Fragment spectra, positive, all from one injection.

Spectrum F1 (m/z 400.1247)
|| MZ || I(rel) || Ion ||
|| 55.0549 || 7 || C4H7+ ||
|| 60.0449 || 20 || C2H6NO+ ||
|| 70.0656 || 17 || C4H8N+ ||
|| 71.0860 || 10 || C5H11+ ||
|| 72.0812 || 8 || C4H10N+ ||
|| 85.1015 || 9 || C6H13+ ||
|| 86.0967 || 20 || C5H12N+ ||
|| 95.0605 || 8 ||  ||
|| 101.0600 || 8 || C5H9O2+ ||
|| 106.0654 || 12 || C7H8N+ ||
|| 107.0493 || 9 || C7H7O+ ||
|| 111.0444 || 12 || C6H7O2+ ||
|| 122.0607 || 20 || C7H8NO+ ||
|| 129.0553 || 14 || C6H9O3+ ||
|| 134.0605 || 54 || C8H8NO+ ||
|| 136.0398 || 15 || C7H6NO2+ ||
|| 138.0558 || 7 || C7H8NO2+ ||
|| 147.0659 || 10 || C6H11O4+ ||
|| 150.0554 || 61 || C8H8NO2+ ||
|| 151.0395 || 17 || C8H7O3+ ||
|| 152.0708 || 11 || C8H10NO2+ ||
|| 160.0396 || 14 || C9H6NO2+ ||
|| 178.0502 || 100 || C9H8NO3+ ||
|| 179.0343 || 44 || C9H7O4+ ||
|| 182.0452 || 27 || C8H8NO4+ ||
|| 192.0664 || 15 || C10H10NO3+ ||
|| 196.0613 || 50 || C9H10NO4+ ||
|| 198.0230 || 16 ||  ||
|| 201.1131 || 8 || C10H17O4+ ||
|| 220.0612 || 20 || C11H10NO4+ ||
|| 238.0714 || 55 || C11H12NO5+ ||
|| 239.0751 || 9 ||  ||
|| 277.8842 || 7 ||  ||
|| 280.0817 || 8 || C13H14NO6+ ||
|| 281.0479 || 11 ||  ||
|| 310.0316 || 7 ||  ||
Ion formula C17H22NO10+; adduct and structure open. Confidence 1.00. Retention time: 2.3 min.

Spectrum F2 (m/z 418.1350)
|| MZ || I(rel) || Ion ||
|| 60.0449 || 9 || C2H6NO+ ||
|| 70.0655 || 9 || C4H8N+ ||
|| 72.0811 || 14 || C4H10N+ ||
|| 84.0446 || 6 || C4H6NO+ ||
|| 84.0809 || 8 || C5H10N+ ||
|| 86.0966 || 20 || C5H12N+ ||
|| 106.0653 || 12 || C7H8N+ ||
|| 107.0494 || 6 || C7H7O+ ||
|| 111.0442 || 7 || C6H7O2+ ||
|| 122.0604 || 7 || C7H8NO+ ||
|| 129.0551 || 13 || C6H9O3+ ||
|| 132.0447 || 12 || C8H6NO+ ||
|| 134.0607 || 20 || C8H8NO+ ||
|| 136.0399 || 15 || C7H6NO2+ ||
|| 147.0656 || 7 || C6H11O4+ ||
|| 150.0553 || 52 || C8H8NO2+ ||
|| 151.0390 || 20 || C8H7O3+ ||
|| 161.0237 || 6 || C9H5O3+ ||
|| 178.0503 || 100 || C9H8NO3+ ||
|| 179.0343 || 29 || C9H7O4+ ||
|| 179.0536 || 10 ||  ||
|| 182.0455 || 30 || C8H8NO4+ ||
|| 183.1020 || 6 || C10H15O3+ ||
|| 192.0660 || 10 || C10H10NO3+ ||
|| 196.0610 || 47 || C9H10NO4+ ||
|| 201.1128 || 17 || C10H17O4+ ||
|| 220.0608 || 25 || C11H10NO4+ ||
|| 234.0759 || 6 || C12H12NO4+ ||
|| 238.0712 || 68 || C11H12NO5+ ||
|| 261.1263 || 53 ||  ||
|| 262.1298 || 12 ||  ||
|| 280.0819 || 15 || C13H14NO6+ ||
|| 293.1165 || 45 ||  ||
|| 294.1192 || 7 ||  ||
|| 354.1717 || 10 ||  ||
|| 418.1339 || 88 || C17H24NO11+ precursor ||
Ion C17H24NO11+, likely [M+H]+ of C17H23NO11; structure open. Confidence 0.91. Retention time: 2.3 min.
Structure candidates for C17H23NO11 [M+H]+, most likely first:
0.11 CC(=O)NC1C(O)C=C(C(=O)O)OC1C(OC(C)=O)C(COC(C)=O)OC(C)=O
0.89 something else

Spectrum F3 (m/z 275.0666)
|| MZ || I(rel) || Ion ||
|| 70.0655 || 12 ||  ||
|| 79.9936 || 1 ||  ||
|| 89.9885 || 2 ||  ||
|| 97.1012 || 2 ||  ||
|| 108.9049 || 2 ||  ||
|| 118.9151 || 2 ||  ||
|| 125.0964 || 2 ||  ||
|| 131.0354 || 2 ||  ||
|| 134.0814 || 13 ||  ||
|| 175.1117 || 2 ||  ||
|| 178.0502 || 5 || C9H8NO3+ ||
|| 201.0662 || 2 || C11H9N2O2+ ||
|| 206.0460 || 2 || C10H8NO4+ ||
|| 213.0664 || 18 || C12H9N2O2+ ||
|| 229.0609 || 5 || C12H9N2O3+ ||
|| 229.9279 || 2 ||  ||
|| 230.0452 || 5 || C12H8NO4+ ||
|| 257.0559 || 45 || C13H9N2O4+ ||
|| 257.0920 || 5 ||  ||
|| 258.0596 || 8 ||  ||
|| 258.1704 || 3 ||  ||
|| 275.0664 || 100 || C13H11N2O5+ precursor ||
Ion formula C13H11N2O5+; adduct and structure open. Confidence 0.99. Retention time: 2.3 min.

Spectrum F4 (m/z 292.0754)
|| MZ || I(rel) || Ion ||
|| 65.0390 || 5 || C5H5+ ||
|| 67.0420 || 1 ||  ||
|| 93.0336 || 5 || C6H5O+ ||
|| 93.0448 || 1 ||  ||
|| 94.0526 || 18 || C5H6N2+• ||
|| 95.0605 || 24 || C5H7N2+ ||
|| 96.0639 || 1 ||  ||
|| 108.0446 || 26 || C6H6NO+ ||
|| 109.0480 || 2 ||  ||
|| 118.0654 || 1 ||  ||
|| 134.0604 || 47 || C8H8NO+ ||
|| 135.0638 || 4 ||  ||
|| 136.0762 || 4 || C8H10NO+ ||
|| 150.0553 || 6 || C8H8NO2+ ||
|| 151.0586 || 1 ||  ||
|| 152.0709 || 4 || C8H10NO2+ ||
|| 156.0116 || 4 || C6H6NO2S+ ||
|| 157.0068 || 6 || C5H5N2O2S+ ||
|| 162.0663 || 9 || C8H8N3O+ ||
|| 184.0874 || 4 || C11H10N3+ ||
|| 185.0714 || 2 ||  ||
|| 198.0226 || 71 || C8H8NO3S+ ||
|| 199.0261 || 6 ||  ||
|| 200.0184 || 2 ||  ||
|| 226.0977 || 45 || C13H12N3O+ ||
|| 227.1012 || 6 ||  ||
|| 274.0647 || 1 ||  ||
|| 292.0752 || 100 || C13H14N3O3S+ precursor ||
Ion formula C13H14N3O3S+; adduct and structure open. Confidence 1.00. Retention time: 2.4 min.

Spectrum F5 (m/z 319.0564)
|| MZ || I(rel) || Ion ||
|| 70.0656 || 1 ||  ||
|| 84.0809 || 2 ||  ||
|| 85.0284 || 2 ||  ||
|| 86.0965 || 1 ||  ||
|| 91.8903 || 2 ||  ||
|| 156.0112 || 1 ||  ||
|| 283.0352 || 39 ||  ||
|| 284.0385 || 6 ||  ||
|| 301.0458 || 100 || C14H9N2O6+ ||
|| 302.0493 || 16 ||  ||
|| 303.0512 || 1 ||  ||
|| 319.0563 || 13 || C14H11N2O7+ precursor ||
Ion C14H11N2O7+, likely [M+H]+ of C14H10N2O7; structure open. Confidence 0.97. Retention time: 2.4 min.
Structure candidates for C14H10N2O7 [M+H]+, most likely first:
0.06 O=C(O)c1cc(N=Nc2cc(C(=O)O)c(O)cc2O)ccc1O (in silico)
0.03 O=C(O)c1cc(N=Nc2ccc(O)c(C(=O)O)c2O)ccc1O (in silico)
0.03 Nc1c(O)cc(N=C2C(=O)C=CC=C2C(=O)O)c(O)c1C(=O)O
0.88 something else

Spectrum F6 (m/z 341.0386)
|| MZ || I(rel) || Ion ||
|| 50.9862 || 4 ||  ||
|| 56.9348 || 4 ||  ||
|| 58.0656 || 5 ||  ||
|| 60.0812 || 5 ||  ||
|| 70.0655 || 12 ||  ||
|| 73.9041 || 5 ||  ||
|| 84.0810 || 10 ||  ||
|| 85.0287 || 36 || C4H5O2+ ||
|| 86.0964 || 5 ||  ||
|| 87.0442 || 4 ||  ||
|| 90.9767 || 6 ||  ||
|| 105.0701 || 9 ||  ||
|| 111.8880 || 5 ||  ||
|| 116.0708 || 9 ||  ||
|| 120.0811 || 13 ||  ||
|| 133.0652 || 12 ||  ||
|| 161.0597 || 7 || C10H9O2+ ||
|| 190.8883 || 5 ||  ||
|| 251.9410 || 5 ||  ||
|| 262.0085 || 5 ||  ||
|| 264.2827 || 5 ||  ||
|| 297.1126 || 7 ||  ||
|| 305.0175 || 15 ||  ||
|| 323.0280 || 100 || C14H8N2NaO6+ ||
|| 324.0322 || 22 ||  ||
|| 341.0386 || 40 || C14H10N2NaO7+ precursor ||
Ion C14H10N2NaO7+, likely [M+Na]+ of C14H10N2O7; structure open. Another ion of the same compound would help confirm this. Confidence 0.90. Retention time: 2.5 min.

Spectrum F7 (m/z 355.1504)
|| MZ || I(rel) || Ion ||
|| 50.0266 || 1 ||  ||
|| 70.0655 || 2 ||  ||
|| 71.9433 || 2 ||  ||
|| 72.0448 || 7 || C3H6NO+ ||
|| 86.0966 || 4 ||  ||
|| 93.0616 || 2 ||  ||
|| 98.0235 || 2 ||  ||
|| 116.0710 || 2 ||  ||
|| 124.0761 || 2 ||  ||
|| 131.0704 || 2 ||  ||
|| 136.0398 || 6 || C7H6NO2+ ||
|| 142.0867 || 4 ||  ||
|| 152.0589 || 2 ||  ||
|| 154.0502 || 100 || C7H8NO3+ ||
|| 155.0477 || 2 ||  ||
|| 155.0537 || 7 ||  ||
|| 178.0504 || 7 || C9H8NO3+ ||
|| 184.0975 || 7 || C9H14NO3+ ||
|| 196.0607 || 2 ||  ||
|| 207.0766 || 3 ||  ||
|| 208.0614 || 9 || C10H10NO4+ ||
|| 225.0873 || 90 || C10H13N2O4+ ||
|| 226.0913 || 9 ||  ||
|| 235.0715 || 2 ||  ||
|| 319.1288 || 3 ||  ||
|| 323.8646 || 2 ||  ||
|| 337.0832 || 2 ||  ||
|| 337.1403 || 20 || C16H21N2O6+ ||
|| 338.1427 || 5 ||  ||
|| 339.0982 || 4 ||  ||
Ion C16H23N2O7+, likely [M+H]+ of C16H22N2O7; structure open. Confidence 0.98. Retention time: 2.5 min.

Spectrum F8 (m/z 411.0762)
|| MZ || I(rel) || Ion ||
|| 70.0655 || 2 ||  ||
|| 84.0809 || 2 ||  ||
|| 86.0965 || 2 ||  ||
|| 91.8884 || 2 ||  ||
|| 94.0527 || 3 ||  ||
|| 95.0603 || 4 ||  ||
|| 104.0961 || 1 ||  ||
|| 116.0710 || 2 ||  ||
|| 120.0808 || 2 ||  ||
|| 169.0762 || 4 ||  ||
|| 170.0797 || 1 ||  ||
|| 170.0924 || 2 ||  ||
|| 179.0456 || 7 || C8H7N2O3+ ||
|| 199.2380 || 1 ||  ||
|| 213.0661 || 4 ||  ||
|| 235.0502 || 5 ||  ||
|| 236.0579 || 3 ||  ||
|| 237.0635 || 1 ||  ||
|| 251.0480 || 5 ||  ||
|| 253.0604 || 2 ||  ||
|| 267.0398 || 2 ||  ||
|| 268.0475 || 4 ||  ||
|| 282.2965 || 1 ||  ||
|| 285.0513 || 1 ||  ||
|| 285.1136 || 4 ||  ||
|| 300.1005 || 1 ||  ||
|| 301.1080 || 4 ||  ||
|| 315.7052 || 1 ||  ||
|| 329.1036 || 21 || C19H13N4O2+ ||
|| 330.1066 || 4 ||  ||
|| 349.0749 || 2 ||  ||
|| 393.0385 || 2 ||  ||
|| 393.0655 || 100 || C19H13N4O4S+ ||
|| 394.0686 || 24 ||  ||
|| 395.0618 || 1 ||  ||
|| 411.0760 || 45 || C19H15N4O5S+ precursor ||
Ion C19H15N4O5S+, likely [M+H]+ of C19H14N4O5S; structure open. Confidence 0.95. Retention time: 2.6 min.

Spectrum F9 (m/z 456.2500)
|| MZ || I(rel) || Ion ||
|| 55.9216 || 7 ||  ||
|| 67.0213 || 6 ||  ||
|| 68.9739 || 5 ||  ||
|| 70.0656 || 17 || C4H8N+ ||
|| 72.0811 || 41 || C4H10N+ ||
|| 77.0217 || 6 ||  ||
|| 85.9372 || 6 ||  ||
|| 86.0965 || 17 || C5H12N+ ||
|| 123.0446 || 8 || C7H7O2+ ||
|| 136.0764 || 12 || C8H10NO+ ||
|| 147.0444 || 100 || C9H7O2+ ||
|| 154.0511 || 7 || C7H8NO3+ ||
|| 165.0548 || 8 || C9H9O3+ ||
|| 204.1024 || 90 || C12H14NO2+ ||
|| 205.1058 || 12 ||  ||
|| 206.1179 || 49 || C12H16NO2+ ||
|| 222.1131 || 59 || C12H16NO3+ ||
|| 227.7371 || 7 ||  ||
|| 236.1284 || 13 || C13H18NO3+ ||
|| 277.1922 || 9 || C16H25N2O2+ ||
|| 293.1870 || 26 || C16H25N2O3+ ||
|| 294.2179 || 16 || C16H28N3O2+ ||
|| 310.2132 || 45 || C16H28N3O3+ ||
|| 317.1145 || 14 || C16H17N2O5+ ||
|| 319.0945 || 7 ||  ||
|| 426.7600 || 12 ||  ||
|| 439.2236 || 17 || C25H31N2O5+ ||
|| 442.0437 || 7 ||  ||
|| 456.2499 || 71 || C25H34N3O5+ precursor ||
Ion C25H34N3O5+, likely [M+H]+ of C25H33N3O5; structure open. Class: Cinnamic acids and derivatives. Confidence 0.92. Retention time: 2.6 min.
Structure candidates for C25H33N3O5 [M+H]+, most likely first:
0.11 NCCCNCCCCN(C(=O)C=Cc1ccc(O)cc1)C(=O)CCc1ccc(O)c(O)c1
0.06 O=C(C=Cc1ccc(O)cc1)NCCCNCCCCNC(=O)CCc1ccc(O)c(O)c1 (in silico)
0.83 something else

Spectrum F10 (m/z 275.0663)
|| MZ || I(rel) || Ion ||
|| 53.9645 || 2 ||  ||
|| 56.0025 || 2 ||  ||
|| 58.9499 || 2 ||  ||
|| 70.0655 || 3 ||  ||
|| 84.9042 || 2 ||  ||
|| 86.0966 || 5 ||  ||
|| 91.8895 || 4 ||  ||
|| 101.0792 || 2 ||  ||
|| 102.0081 || 2 ||  ||
|| 107.0858 || 2 ||  ||
|| 120.0810 || 2 ||  ||
|| 126.0555 || 3 ||  ||
|| 130.0866 || 4 ||  ||
|| 132.1023 || 3 ||  ||
|| 133.1011 || 2 ||  ||
|| 186.0551 || 4 || C11H8NO2+ ||
|| 194.1182 || 4 ||  ||
|| 201.0664 || 14 || C11H9N2O2+ ||
|| 202.0382 || 5 || C10H6N2O3+• ||
|| 203.0459 || 15 || C10H7N2O3+ ||
|| 204.1264 || 2 ||  ||
|| 214.0503 || 10 || C12H8NO3+ ||
|| 219.1460 || 2 ||  ||
|| 229.0609 || 17 || C12H9N2O3+ ||
|| 230.0656 || 2 ||  ||
|| 247.1862 || 2 ||  ||
|| 257.0558 || 31 || C13H9N2O4+ ||
|| 258.0598 || 4 ||  ||
|| 259.0715 || 7 ||  ||
|| 275.0664 || 100 || C13H11N2O5+ precursor ||
Ion formula C13H11N2O5+; adduct and structure open. Confidence 0.98. Retention time: 2.7 min.

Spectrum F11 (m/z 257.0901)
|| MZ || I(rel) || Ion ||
|| 63.0457 || 1 ||  ||
|| 70.0655 || 3 || C4H8N+ ||
|| 78.9144 || 1 ||  ||
|| 89.0598 || 4 ||  ||
|| 116.0709 || 11 || C5H10NO2+ ||
|| 121.1017 || 2 || C9H13+ ||
|| 133.0863 || 3 ||  ||
|| 135.0808 || 3 || C9H11O+ ||
|| 137.0966 || 1 || C9H13O+ ||
|| 159.1433 || 2 ||  ||
|| 175.1124 || 1 ||  ||
|| 239.1492 || 2 ||  ||
|| 240.1593 || 6 ||  ||
|| 251.0228 || 2 ||  ||
|| 257.0899 || 100 || C12H14N2NaO3+ precursor ||
Ion formula C12H14N2NaO3+; adduct and structure open. Another ion of the same compound would help confirm this. Confidence 0.96. Retention time: 2.8 min.

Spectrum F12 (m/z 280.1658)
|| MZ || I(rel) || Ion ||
|| 67.0078 || 4 ||  ||
|| 69.0705 || 5 || C5H9+ ||
|| 87.0442 || 7 || C4H7O2+ ||
|| 101.0602 || 7 || C5H9O2+ ||
|| 111.9203 || 5 ||  ||
|| 120.0810 || 11 || C8H10N+ ||
|| 123.0805 || 7 || C8H11O+ ||
|| 130.0656 || 5 || C9H8N+ ||
|| 149.0236 || 6 || C8H5O3+ ||
|| 169.1708 || 5 ||  ||
|| 176.1438 || 10 || C12H18N+ ||
|| 191.0823 || 7 || C10H11N2O2+ ||
|| 217.0975 || 18 || C12H13N2O2+ ||
|| 235.1081 || 100 || C12H15N2O3+ ||
|| 264.0914 || 17 ||  ||
|| 269.8988 || 5 ||  ||
Ion formula C14H22N3O3+; adduct and structure open. Confidence 0.96. Retention time: 2.8 min.

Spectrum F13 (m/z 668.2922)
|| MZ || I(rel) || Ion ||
|| 67.0547 || 5 || C5H7+ ||
|| 69.0703 || 7 || C5H9+ ||
|| 81.0338 || 8 || C5H5O+ ||
|| 85.0287 || 12 || C4H5O2+ ||
|| 91.8885 || 6 ||  ||
|| 95.0129 || 21 || C5H3O2+ ||
|| 95.0492 || 13 || C6H7O+ ||
|| 95.0857 || 6 || C7H11+ ||
|| 97.0286 || 9 || C5H5O2+ ||
|| 105.0703 || 15 || C8H9+ ||
|| 119.0860 || 6 || C9H11+ ||
|| 121.1018 || 6 || C9H13+ ||
|| 123.0808 || 4 || C8H11O+ ||
|| 131.0862 || 4 || C10H11+ ||
|| 133.0653 || 9 || C9H9O+ ||
|| 133.1018 || 4 || C10H13+ ||
|| 147.0810 || 5 || C10H11O+ ||
|| 149.0602 || 6 || C9H9O2+ ||
|| 161.0600 || 100 || C10H9O2+ ||
|| 161.0963 || 4 || C11H13O+ ||
|| 162.0633 || 12 ||  ||
|| 163.0755 || 5 || C10H11O2+ ||
|| 175.0759 || 10 || C11H11O2+ ||
|| 187.0759 || 7 || C12H11O2+ ||
|| 191.0710 || 7 || C11H11O3+ ||
|| 197.0968 || 8 || C14H13O+ ||
|| 201.0916 || 6 || C13H13O2+ ||
|| 205.0502 || 5 || C11H9O4+ ||
|| 213.0916 || 9 || C14H13O2+ ||
|| 279.1380 || 5 || C19H19O2+ ||
|| 339.1961 || 5 || C22H27O3+ ||
|| 367.1909 || 8 || C23H27O4+ ||
|| 375.1813 || 25 || C21H27O6+ ||
|| 425.1962 || 38 || C25H29O6+ ||
|| 426.1991 || 10 ||  ||
|| 471.2018 || 8 || C26H31O8+ ||
Ion C32H46NO14+, likely [M+NH4]+ of C32H42O14; structure open. Confidence 0.98. Retention time: 2.8 min.
Structure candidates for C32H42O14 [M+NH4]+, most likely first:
0.47 CC1(C)OC2CC(=O)OCC23C1CC(=O)C1(C)C3CCC(C)(C(OC2OC(CO)C(O)C(O)C2O)c2ccoc2)C12OC2C(=O)O
0.08 Ichangin 4-glucoside, CC(C)(O)C1CC(=O)C2(C)C(CCC3(C)C(c4ccoc4)OC(=O)C4OC432)C12COC(=O)CC2OC1OC(CO)C(O)C(O)C1O
0.03 CC(C)(OC1OC(CO)C(O)C(O)C1O)C1CC(=O)C2(C)C(CCC3(C)C(c4ccoc4)OC(=O)C4OC432)C12COC(=O)CC2O
0.42 something else

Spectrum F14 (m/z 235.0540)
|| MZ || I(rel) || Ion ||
|| 53.0391 || 2 || C4H5+ ||
|| 67.0420 || 1 ||  ||
|| 77.0388 || 3 || C6H5+ ||
|| 94.0527 || 36 || C5H6N2+• ||
|| 95.0493 || 21 || C6H7O+ ||
|| 96.0444 || 1 ||  ||
|| 96.0525 || 1 ||  ||
|| 97.0650 || 1 ||  ||
|| 105.0449 || 2 || C6H5N2+ ||
|| 109.0400 || 1 ||  ||
|| 109.1015 || 1 ||  ||
|| 111.8874 || 1 ||  ||
|| 141.0009 || 33 || C6H5O2S+ ||
|| 142.0044 || 2 ||  ||
|| 142.9965 || 1 ||  ||
|| 155.1069 || 2 ||  ||
|| 156.1382 || 1 ||  ||
|| 157.0066 || 1 ||  ||
|| 159.0655 || 1 ||  ||
|| 168.0686 || 2 ||  ||
|| 169.0763 || 17 || C11H9N2+ ||
|| 170.0794 || 2 ||  ||
|| 173.1175 || 2 ||  ||
|| 174.1490 || 1 ||  ||
|| 189.0921 || 1 ||  ||
|| 189.1022 || 1 ||  ||
|| 190.0869 || 1 ||  ||
|| 191.0818 || 1 ||  ||
|| 193.9115 || 1 ||  ||
|| 201.1133 || 1 ||  ||
|| 217.0433 || 2 || C11H9N2OS+ ||
|| 217.0875 || 1 ||  ||
|| 217.0977 || 1 ||  ||
|| 219.0661 || 1 ||  ||
|| 229.9286 || 1 ||  ||
|| 235.0538 || 100 || C11H11N2O2S+ precursor ||
Ion formula C11H11N2O2S+; adduct and structure open. Confidence 1.00. Retention time: 2.8 min.

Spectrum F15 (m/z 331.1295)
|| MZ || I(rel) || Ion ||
|| 70.0655 || 2 ||  ||
|| 71.0858 || 2 ||  ||
|| 84.0338 || 2 ||  ||
|| 84.0812 || 2 ||  ||
|| 91.8894 || 2 ||  ||
|| 95.8700 || 2 ||  ||
|| 98.9341 || 2 ||  ||
|| 108.0809 || 9 || C7H10N+ ||
|| 123.0447 || 2 ||  ||
|| 127.8782 || 2 ||  ||
|| 149.0604 || 3 ||  ||
|| 194.0820 || 2 ||  ||
|| 225.1025 || 3 ||  ||
|| 232.0548 || 2 ||  ||
|| 246.2278 || 2 ||  ||
|| 271.1260 || 2 ||  ||
|| 272.0806 || 2 ||  ||
|| 285.1227 || 2 ||  ||
|| 295.1079 || 20 || C17H15N2O3+ ||
|| 296.1126 || 3 ||  ||
|| 313.1186 || 80 || C17H17N2O4+ ||
|| 314.1228 || 18 ||  ||
|| 331.1291 || 100 || C17H19N2O5+ precursor ||
Ion C17H19N2O5+, likely [M+H]+ of C17H18N2O5; structure open. Confidence 0.94. Retention time: 2.8 min.

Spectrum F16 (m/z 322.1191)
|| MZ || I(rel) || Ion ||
|| 56.0260 || 2 ||  ||
|| 70.0654 || 2 ||  ||
|| 79.0384 || 2 ||  ||
|| 86.0965 || 3 ||  ||
|| 136.0763 || 3 ||  ||
|| 144.0812 || 4 ||  ||
|| 149.0556 || 2 ||  ||
|| 164.0707 || 3 ||  ||
|| 166.0864 || 3 ||  ||
|| 171.1506 || 3 ||  ||
|| 182.9024 || 2 ||  ||
|| 260.1069 || 5 ||  ||
|| 276.1133 || 6 || C17H14N3O+ ||
|| 281.1592 || 2 ||  ||
|| 304.1084 || 100 || C18H14N3O2+ ||
|| 305.1115 || 24 ||  ||
|| 306.1127 || 5 ||  ||
|| 322.1188 || 76 || C18H16N3O3+ precursor ||
Ion C18H16N3O3+, likely [M+H]+ of C18H15N3O3; structure open. Confidence 0.88. Retention time: 2.8 min.

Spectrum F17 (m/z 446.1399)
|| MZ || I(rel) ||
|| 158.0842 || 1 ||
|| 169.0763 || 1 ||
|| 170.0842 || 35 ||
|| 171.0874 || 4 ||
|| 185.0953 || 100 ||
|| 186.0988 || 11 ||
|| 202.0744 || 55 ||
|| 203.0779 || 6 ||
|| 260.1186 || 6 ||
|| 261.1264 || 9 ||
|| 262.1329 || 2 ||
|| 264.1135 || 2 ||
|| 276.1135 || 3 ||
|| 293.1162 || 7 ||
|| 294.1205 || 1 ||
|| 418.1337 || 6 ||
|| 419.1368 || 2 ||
No annotation. Retention time: 2.9 min.

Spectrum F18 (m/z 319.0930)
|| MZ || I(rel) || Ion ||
|| 123.0444 || 4 || C7H7O2+ ||
|| 136.0396 || 1 ||  ||
|| 154.0498 || 1 ||  ||
|| 165.0547 || 2 ||  ||
|| 211.0872 || 1 ||  ||
|| 227.0820 || 2 ||  ||
|| 239.0820 || 2 ||  ||
|| 241.0967 || 1 ||  ||
|| 255.0765 || 3 || C14H11N2O3+ ||
|| 273.0869 || 2 ||  ||
|| 283.0716 || 27 || C15H11N2O4+ ||
|| 283.1064 || 1 ||  ||
|| 284.0753 || 5 ||  ||
|| 285.1234 || 1 ||  ||
|| 301.0822 || 61 || C15H13N2O5+ ||
|| 302.0856 || 11 ||  ||
|| 319.0928 || 100 || C15H15N2O6+ precursor ||
Ion C15H15N2O6+, likely [M+H]+ of C15H14N2O6; structure open. Confidence 0.96. Retention time: 2.9 min.

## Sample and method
Species: Homo sapiens
Instrument: Q Exactive
Preparation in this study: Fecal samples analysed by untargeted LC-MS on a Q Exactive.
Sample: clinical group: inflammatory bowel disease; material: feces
Dataset: IBD Stool Samples Metabolomics
Accession: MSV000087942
